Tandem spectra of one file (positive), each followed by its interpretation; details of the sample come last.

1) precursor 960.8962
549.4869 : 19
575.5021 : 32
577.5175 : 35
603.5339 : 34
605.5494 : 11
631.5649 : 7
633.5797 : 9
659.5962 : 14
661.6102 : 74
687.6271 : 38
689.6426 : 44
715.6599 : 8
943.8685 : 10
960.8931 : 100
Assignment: Level 3: TG 58:2 | C61H114O6 | [M+NH4]+. Sum composition; the individual chains are not resolved. Eluted at 11.3 min.
Peaks:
m/z 549.4869 C35H65O4+
m/z 575.5021 C37H67O4+
m/z 577.5175 C37H69O4+
m/z 603.5339 C39H71O4+
m/z 605.5494 C39H73O4+
m/z 631.5649 C41H75O4+
m/z 633.5797 C41H77O4+
m/z 659.5962 C43H79O4+
m/z 661.6102 C43H81O4+
m/z 687.6271 C45H83O4+
m/z 689.6426 C45H85O4+
m/z 715.6599 C47H87O4+
m/z 943.8685 C61H115O6+ (loss of NH3)
m/z 960.8931 C61H118NO6+ (precursor)

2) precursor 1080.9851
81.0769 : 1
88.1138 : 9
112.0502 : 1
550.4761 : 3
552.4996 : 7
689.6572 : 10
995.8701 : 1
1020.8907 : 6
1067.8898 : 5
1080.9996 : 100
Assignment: No confident match or formula. Eluted at 11.3 min.

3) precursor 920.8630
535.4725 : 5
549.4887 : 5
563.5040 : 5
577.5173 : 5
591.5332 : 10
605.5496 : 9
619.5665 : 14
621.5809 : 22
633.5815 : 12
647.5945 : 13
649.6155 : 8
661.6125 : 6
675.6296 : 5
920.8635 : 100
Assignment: [M+NH4]+ of TG 55:1, C58H110O6 (rule-based lipid annotation). Eluted at 11.2 min.
Peaks:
m/z 535.4725 C34H63O4+
m/z 549.4887 C35H65O4+
m/z 563.5040 C36H67O4+
m/z 577.5173 C37H69O4+
m/z 591.5332 C38H71O4+
m/z 605.5496 C39H73O4+
m/z 619.5665 C40H75O4+
m/z 621.5809 C40H77O4+
m/z 633.5815 C41H77O4+
m/z 647.5945 C42H79O4+
m/z 649.6155 C42H81O4+
m/z 661.6125 C43H81O4+
m/z 675.6296 C44H83O4+
m/z 920.8635 C58H114NO6+ (precursor)

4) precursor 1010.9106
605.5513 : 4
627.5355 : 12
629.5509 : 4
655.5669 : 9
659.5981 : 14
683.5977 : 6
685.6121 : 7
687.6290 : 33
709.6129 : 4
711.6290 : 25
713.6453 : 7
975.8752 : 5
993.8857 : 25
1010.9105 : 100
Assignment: Lipid: TG 62:5 (C65H116O6, [M+NH4]+). Eluted at 11.2 min.
Peaks:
m/z 605.5513 C39H73O4+
m/z 627.5355 C41H71O4+
m/z 629.5509 C41H73O4+
m/z 655.5669 C43H75O4+
m/z 659.5981 C43H79O4+
m/z 683.5977 C45H79O4+
m/z 685.6121 C45H81O4+
m/z 687.6290 C45H83O4+
m/z 709.6129 C47H81O4+
m/z 711.6290 C47H83O4+
m/z 713.6453 C47H85O4+
m/z 975.8752 C65H115O5+ (loss of H2O + NH3)
m/z 993.8857 C65H117O6+ (loss of NH3)
m/z 1010.9105 C65H120NO6+ (precursor)

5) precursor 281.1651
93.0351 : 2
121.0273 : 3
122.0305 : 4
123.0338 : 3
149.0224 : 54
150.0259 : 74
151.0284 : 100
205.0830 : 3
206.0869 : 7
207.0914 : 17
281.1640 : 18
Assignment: Unassigned. Eluted at 11.3 min.

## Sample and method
Organism: Homo sapiens
Genotype: GCKR wild-type overexpression
Medium: delipidated serum DMEM
Strain: HuH-7 Lok
Time: 24 h
Treatment: oleic acid 200 uM
Method: positive mode QTOF lipidomics
Material: cultured hepatoma cells
Dataset: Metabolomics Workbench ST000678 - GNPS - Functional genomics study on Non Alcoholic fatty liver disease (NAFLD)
